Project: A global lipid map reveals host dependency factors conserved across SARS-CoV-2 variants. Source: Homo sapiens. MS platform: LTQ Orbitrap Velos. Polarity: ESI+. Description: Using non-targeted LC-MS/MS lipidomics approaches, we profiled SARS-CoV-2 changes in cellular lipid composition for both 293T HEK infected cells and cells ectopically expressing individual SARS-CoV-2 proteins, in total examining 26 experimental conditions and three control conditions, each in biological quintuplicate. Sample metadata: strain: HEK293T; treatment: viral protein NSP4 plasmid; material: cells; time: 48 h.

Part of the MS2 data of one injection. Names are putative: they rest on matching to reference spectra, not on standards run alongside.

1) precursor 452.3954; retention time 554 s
97.1011 56 <C7H13+>
99.1168 30
111.1169 50 <C8H15+>
117.0907 34
127.1482 28
133.0863 1000
151.0968 98 <C6H15O4+>
177.1127 196
195.1232 65 <C8H19O5+>
239.1494 282 <C10H23O6+>
280.3001 146
298.3104 56
434.3026 43
435.3695 62 <C24H51O6+>
ID: C24H54NO6+; most likely C24H50O6 as [M+NH4]+. No structure assigned. Likely class: Organooxygen compounds. Estimated probability 0.92.
Structure candidates for C24H50O6 [M+NH4]+, most likely first: CCCCCCCCCCCCCCOCCOCCOCCOCCOCCO, p=0.55 | not listed, p=0.45

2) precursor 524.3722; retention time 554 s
104.1073 552 <C5H14NO+>
184.0739 1000 <C5H15NO4P+>
258.1108 32
341.3060 30
506.3618 99 <C26H53NO6P+>
524.3726 292 <precursor>
ID: [M+H]+ of LPC 18:0, C26H54NO7P (rule-based lipid annotation).

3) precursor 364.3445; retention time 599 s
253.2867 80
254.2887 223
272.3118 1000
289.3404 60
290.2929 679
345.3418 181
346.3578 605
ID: Not annotated.

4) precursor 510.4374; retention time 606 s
97.1016 73 <C7H13+>
104.1071 969
111.1170 86 <C8H15+>
113.1335 42 <C8H17+>
125.0002 40
133.0863 1000
147.0075 41
173.1339 77
177.1123 271
184.0740 103
195.1230 93 <C8H19O5+>
211.2438 41
283.1765 206 <C12H27O7+>
493.4129 58
ID: Ion formula C27H60NO7+; adduct and structure open. Estimated probability 0.95.

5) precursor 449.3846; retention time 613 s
97.1011 58 <C7H13+>
111.1171 53 <C8H15+>
117.0911 29
133.0862 1000
151.0968 78 <C6H15O4+>
177.1124 150
195.1233 62 <C8H19O5+>
239.1496 141 <C10H23O6+>
ID: C25H53O6+; most likely C25H52O6 as [M+H]+. No structure assigned. Likely class: Organooxygen compounds. Estimated probability 0.98.
Structure candidates for C25H52O6 [M+H]+, most likely first: CCCCCCCCCCCCCCCOCCOCCOCCOCCOCCO, p=0.47 | CC(C)CCCC(C)CCCC(C)CCOCCOCCOCCOCCOCCO, p=0.08 | not listed, p=0.45

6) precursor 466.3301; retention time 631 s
155.0108 48 <C3H8O5P+>
268.2630 25
294.3165 1000 <C20H40N+>
312.3271 356 <C20H42NO+>
392.2942 114 <C20H43NO4P+>
448.3201 207 <C23H47NO5P+>
466.3303 253 <precursor>
ID: C23H49NO6P+; most likely C23H48NO6P as [M+H]+. No structure assigned. Likely class: Glycerophospholipids. Estimated probability 0.98.

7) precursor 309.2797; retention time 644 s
95.0860 20 <C7H11+>
97.1015 24 <C7H13+>
99.0441 14 <C5H7O2+>
109.1009 12 <C8H13+>
111.1169 10 <C8H15+>
121.1010 13 <C9H13+>
123.1173 6 <C9H15+>
128.9541 6
135.1167 11 <C10H15+>
139.1120 7 <C9H15O+>
149.1328 6 <C11H17+>
247.2426 9 <C18H31+>
309.2792 1000 <precursor>
ID: Ion formula C20H37O2+; adduct and structure open. Estimated probability 1.00.

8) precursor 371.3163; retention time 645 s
95.0857 117 <C7H11+>
97.0654 62 <C6H9O+>
97.1018 60 <C7H13+>
107.0865 67 <C8H11+>
109.1021 83 <C8H13+>
111.1174 40 <C8H15+>
121.1014 211 <C9H13+>
135.1174 196 <C10H15+>
149.1329 136 <C11H17+>
163.1494 48 <C12H19+>
165.1646 44 <C12H21+>
247.2427 377
265.2533 184 <C18H33O+>
309.2799 1000 <C20H37O2+>
ID: C22H43O4+; most likely C22H42O4 as [M+H]+. No structure assigned. Likely class: Fatty Acyls. Estimated probability 0.99.
Structure candidates for C22H42O4 [M+H]+, most likely first: 2-(2-hydroxyethoxy)ethyl (Z)-octadec-9-enoate, CCCCCCCCC=CCCCCCCCC(=O)OCCOCCO, p=0.48 | not listed, p=0.52

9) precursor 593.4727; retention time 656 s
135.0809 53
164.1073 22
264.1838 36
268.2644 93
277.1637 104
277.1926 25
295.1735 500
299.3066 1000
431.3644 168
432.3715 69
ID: Unassigned.

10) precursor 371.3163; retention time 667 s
95.0860 171 <C7H11+>
97.0650 57 <C6H9O+>
97.1013 70 <C7H13+>
107.0856 74 <C8H11+>
109.1013 111 <C8H13+>
111.0803 62 <C7H11O+>
121.1017 255 <C9H13+>
129.0542 78 <C6H9O3+>
135.1172 214 <C10H15+>
149.1326 120 <C11H17+>
247.2426 408
265.2519 144
309.2800 1000 <C20H37O2+>
310.3098 72
ID: C22H43O4+; most likely C22H42O4 as [M+H]+. No structure assigned. Likely class: Fatty Acyls. Estimated probability 0.98.
Structure candidates for C22H42O4 [M+H]+, most likely first: 2-(2-hydroxyethoxy)ethyl (Z)-octadec-9-enoate, CCCCCCCCC=CCCCCCCCC(=O)OCCOCCO, p=0.48 | not listed, p=0.52

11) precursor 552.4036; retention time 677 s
104.1072 514 <C5H14NO+>
184.0738 1000 <C5H15NO4P+>
258.1123 35
308.2595 30
353.3182 61
369.3383 24
534.3939 111 <C28H57NO6P+>
552.4058 242 <precursor>
ID: lysophosphatidylcholine; LPC 20:0; C28H58NO7P; [M+H]+.

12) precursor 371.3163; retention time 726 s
101.0599 335 <C5H9O2+>
111.0443 701 <C6H7O2+>
129.0550 1000 <C6H9O3+>
147.0656 276 <C6H11O4+>
325.3289 27
ID: Ion formula C22H43O4+; adduct and structure open. Likely class: Fatty Acyls. Estimated probability 1.00.

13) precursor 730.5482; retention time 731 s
184.0745 72
226.2184 25
244.2283 138 <C14H30NO2+>
292.3003 136 <C20H38N+>
310.3113 144 <C20H40NO+>
328.3243 29
518.4933 111 <C34H64NO2+>
536.5052 1000 <C34H66NO3+>
554.5200 47
589.4855 28
712.5369 40 <C40H74NO9+>
ID: C40H76NO10+; most likely C40H75NO10 as [M+H]+. No structure assigned. Likely class: Sphingolipids. Estimated probability 0.94.
Structure candidates for C40H75NO10 [M+H]+, most likely first: CCCCCCC=CCCCCCCCCCC(O)C(COC1OC(C(=O)O)C(O)C(O)C1O)NC(=O)C(O)CCCCCCCCCCCC, p=0.45 | not listed, p=0.55

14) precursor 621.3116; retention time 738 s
159.0810 54 <C11H11O+>
193.0419 58
213.1646 69 <C16H21+>
215.1435 177 <C15H19O+>
223.0522 205 <C11H12O3P+>
243.1748 54 <C17H23O+>
271.2062 321 <C19H27O+>
279.1150 333 <C15H20O3P+>
335.1776 236 <C19H28O3P+>
433.1553 241 <C19H31O7P2+>
453.1232 247 <C21H27O7P2+>
509.1863 650 <C25H35O7P2+>
565.2493 87 <C29H43O7P2+>
621.3118 1000 <precursor>
ID: C33H51O7P2+; most likely C33H50O7P2 as [M+H]+. No structure assigned. Likely class: Benzene and substituted derivatives. Estimated probability 0.96.
Structure candidates for C33H50O7P2 [M+H]+, most likely first: CC(C)(C)c1ccc(OP2OCC3(CO2)COP(=O)(Oc2ccc(C(C)(C)C)cc2C(C)(C)C)OC3)c(C(C)(C)C)c1, p=0.30 | CC(C)(C)c1ccc(OP2(=O)OCC3(CO2)COP(=O)(c2ccc(C(C)(C)C)cc2C(C)(C)C)OC3)c(C(C)(C)C)c1 (in silico), p=0.04 | not listed, p=0.66

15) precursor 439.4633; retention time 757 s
239.2492 155 <C15H31N2+>
240.2331 1000 <C15H30NO+>
257.2598 631 <C15H33N2O+>
ID: C28H59N2O+; most likely C28H58N2O as [M+H]+. No structure assigned. Estimated probability 0.96.

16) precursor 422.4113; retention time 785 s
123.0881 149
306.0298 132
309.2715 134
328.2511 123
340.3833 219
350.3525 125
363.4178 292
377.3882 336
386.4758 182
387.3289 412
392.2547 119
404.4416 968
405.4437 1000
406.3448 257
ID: Not annotated.

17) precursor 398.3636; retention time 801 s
102.0550 61 <C4H8NO2+>
120.0659 44 <C4H10NO3+>
129.1585 8
184.1336 211 <C10H18NO2+>
202.1441 180 <C10H20NO3+>
213.0531 12
244.2482 7
281.0924 8
288.9739 8
312.3260 20 <C20H42NO+>
338.3422 194 <C22H44NO+>
344.9167 7
363.7291 8
398.3641 1000 <precursor>
ID: C24H48NO3+; most likely C24H47NO3 as [M+H]+. No structure assigned. Estimated probability 0.71.

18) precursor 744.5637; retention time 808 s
184.0730 49
244.2270 119 <C14H30NO2+>
306.3166 84 <C21H40N+>
323.9932 21
324.3269 177 <C21H42NO+>
532.5093 87 <C35H66NO2+>
550.5202 1000 <C35H68NO3+>
568.5297 46 <C35H70NO4+>
726.5562 41
ID: C41H78NO10+; most likely C41H77NO10 as [M+H]+. No structure assigned. Likely class: Sphingolipids. Estimated probability 0.91.
Structure candidates for C41H77NO10 [M+H]+, most likely first: CCCCCCCCCCCCC(O)C(=O)NC(COC1OC(C(=O)O)C(O)C(O)C1O)C(O)CCCCCCCCCC1CC1CCCCCC, p=0.50 | not listed, p=0.50

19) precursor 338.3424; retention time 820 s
95.0857 36 <C7H11+>
97.1012 66 <C7H13+>
100.0757 25 <C5H10NO+>
109.1014 29 <C8H13+>
111.1170 47 <C8H15+>
114.0915 40 <C6H12NO+>
121.1016 25 <C9H13+>
128.1071 33 <C7H14NO+>
135.1170 33 <C10H15+>
149.1325 27 <C11H17+>
170.1544 25 <C10H20NO+>
303.3050 97 <C22H39+>
321.3159 110 <C22H41O+>
338.3422 1000 <precursor>
ID: FA 22:1 amide, C22H43NO, [M+H]+ (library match). Compound class: fatty acid amide.

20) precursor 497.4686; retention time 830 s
116.0709 37
129.1027 67 <C6H13N2O+>
130.0866 58 <C6H12NO2+>
147.1130 136 <C6H15N2O2+>
240.2328 1000 <C15H30NO+>
253.2646 44 <C16H33N2+>
283.2753 39
284.2592 334 <C17H34NO2+>
297.2907 593 <C18H37N2O+>
298.2747 486 <C18H36NO2+>
315.3012 976 <C18H39N2O2+>
329.2806 143 <C18H37N2O3+>
497.4694 263 <precursor>
ID: C30H61N2O3+; most likely C30H60N2O3 as [M+H]+. No structure assigned. Likely class: Fatty Acyls. Estimated probability 0.94.

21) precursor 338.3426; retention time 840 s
95.0857 63
97.1014 115 <C7H13+>
100.0758 47
109.1015 58 <C8H13+>
111.1170 88 <C8H15+>
114.0916 75 <C6H12NO+>
128.1073 63 <C7H14NO+>
135.1172 61 <C10H15+>
142.1229 54 <C8H16NO+>
149.1329 58 <C11H17+>
156.1388 46 <C9H18NO+>
303.3054 203 <C22H39+>
321.3160 206 <C22H41O+>
338.3424 1000 <precursor>
ID: Lipid FA 22:1 amide (C22H43NO, [M+H]+), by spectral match. Double-bond position and branching are not determined. Belongs to fatty acid amide.

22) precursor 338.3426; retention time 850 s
95.0857 60
97.1014 98 <C7H13+>
109.1014 49 <C8H13+>
111.1171 69 <C8H15+>
114.0916 67 <C6H12NO+>
121.1014 40 <C9H13+>
128.1074 53 <C7H14NO+>
135.1172 59 <C10H15+>
142.1230 44 <C8H16NO+>
149.1328 56 <C11H17+>
156.1386 40 <C9H18NO+>
303.3054 175 <C22H39+>
321.3159 173 <C22H41O+>
338.3423 1000 <precursor>
ID: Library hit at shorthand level: FA 22:1 amide | C22H43NO | [M+H]+. Compound class: fatty acid amide.

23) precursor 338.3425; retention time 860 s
95.0857 45
97.1013 73 <C7H13+>
109.1013 42 <C8H13+>
111.1170 58 <C8H15+>
114.0915 59 <C6H12NO+>
121.1014 36 <C9H13+>
128.1072 36 <C7H14NO+>
135.1170 41 <C10H15+>
142.1228 35 <C8H16NO+>
149.1327 42 <C11H17+>
156.1385 36 <C9H18NO+>
303.3051 143 <C22H39+>
321.3156 148 <C22H41O+>
338.3421 1000 <precursor>
ID: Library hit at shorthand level: FA 22:1 amide | C22H43NO | [M+H]+. Compound class: fatty acid amide.

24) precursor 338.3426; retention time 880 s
95.0858 31 <C7H11+>
97.1013 47 <C7H13+>
109.1014 28 <C8H13+>
111.1172 33 <C8H15+>
114.0916 32 <C6H12NO+>
121.1015 23 <C9H13+>
128.1071 26 <C7H14NO+>
135.1170 22 <C10H15+>
142.1232 25 <C8H16NO+>
149.1328 24 <C11H17+>
156.1382 20 <C9H18NO+>
303.3053 83 <C22H39+>
321.3159 81 <C22H41O+>
338.3424 1000 <precursor>
ID: FA 22:1 amide, C22H43NO, [M+H]+ (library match). Class: fatty acid amide.

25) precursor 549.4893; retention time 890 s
93.0700 42 <C7H9+>
95.0857 375 <C7H11+>
97.1013 215 <C7H13+>
109.1014 245 <C8H13+>
111.1170 112 <C8H15+>
121.1014 167 <C9H13+>
123.1171 159 <C9H15+>
135.1172 167 <C10H15+>
137.1328 94 <C10H17+>
149.1328 73 <C11H17+>
219.2112 67 <C16H27+>
237.2219 164 <C16H29O+>
239.2375 118 <C16H31O+>
549.4890 1000 <precursor>
ID: Ion formula C35H65O4+; adduct and structure open. Likely class: Glycerolipids. Estimated probability 0.99.

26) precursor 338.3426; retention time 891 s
95.0859 32 <C7H11+>
97.1014 57 <C7H13+>
100.0762 18 <C5H10NO+>
109.1016 28 <C8H13+>
111.1172 32 <C8H15+>
114.0917 36 <C6H12NO+>
121.1015 22 <C9H13+>
128.1071 24 <C7H14NO+>
135.1172 26 <C10H15+>
142.1231 20 <C8H16NO+>
149.1332 31 <C11H17+>
303.3058 72 <C22H39+>
321.3169 62 <C22H41O+>
338.3425 1000 <precursor>
ID: C22H44NO+; most likely C22H43NO as [M+H]+. No structure assigned. Likely class: Fatty Acyls. Estimated probability 0.97.

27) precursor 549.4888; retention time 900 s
93.0701 44 <C7H9+>
95.0857 377 <C7H11+>
97.1014 178 <C7H13+>
109.1014 240 <C8H13+>
111.1171 97 <C8H15+>
121.1015 168 <C9H13+>
123.1171 161 <C9H15+>
135.1172 160 <C10H15+>
137.1328 98 <C10H17+>
149.1329 61 <C11H17+>
219.2114 81 <C16H27+>
237.2218 196 <C16H29O+>
239.2376 128 <C16H31O+>
549.4889 1000 <precursor>
ID: C35H65O4+; most likely C35H66O5 as [M+H-H2O]+. No structure assigned. Likely class: Glycerolipids. Estimated probability 0.92.

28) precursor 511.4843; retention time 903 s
116.0709 46 <C5H10NO2+>
129.1027 96 <C6H13N2O+>
130.0867 73 <C6H12NO2+>
147.1133 190 <C6H15N2O2+>
240.2330 1000 <C15H30NO+>
253.2644 42 <C16H33N2+>
283.2750 45 <C17H35N2O+>
298.2749 337 <C18H36NO2+>
311.3066 628 <C19H39N2O+>
312.2568 24
312.2905 454 <C19H38NO2+>
329.2809 181 <C18H37N2O3+>
329.3164 964 <C19H41N2O2+>
511.4850 212 <precursor>
ID: C31H63N2O3+; most likely C31H62N2O3 as [M+H]+. No structure assigned. Likely class: Fatty Acyls. Estimated probability 0.95.

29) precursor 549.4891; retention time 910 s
95.0858 408 <C7H11+>
97.1014 197 <C7H13+>
109.1015 254 <C8H13+>
111.1172 92 <C8H15+>
121.1014 179 <C9H13+>
123.1173 151 <C9H15+>
135.1172 194 <C10H15+>
137.1329 94 <C10H17+>
149.1330 71 <C11H17+>
211.2066 56 <C14H27O+>
219.2112 87 <C16H27+>
237.2220 122 <C16H29O+>
239.2379 105 <C16H31O+>
549.4894 1000 <precursor>
ID: Ion formula C35H65O4+; adduct and structure open. Likely class: Glycerolipids. Estimated probability 0.99.

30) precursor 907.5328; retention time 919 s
265.0089 34
283.0197 1000 <C6H13NaO9P+>
339.2903 64 <C21H39O3+>
625.5208 110 <C41H69O4+>
647.5024 125
665.5137 27
ID: C47H81NaO13P+; most likely C47H81O13P as [M+Na]+. No structure assigned. Likely class: Glycerophospholipids. Estimated probability 0.98.
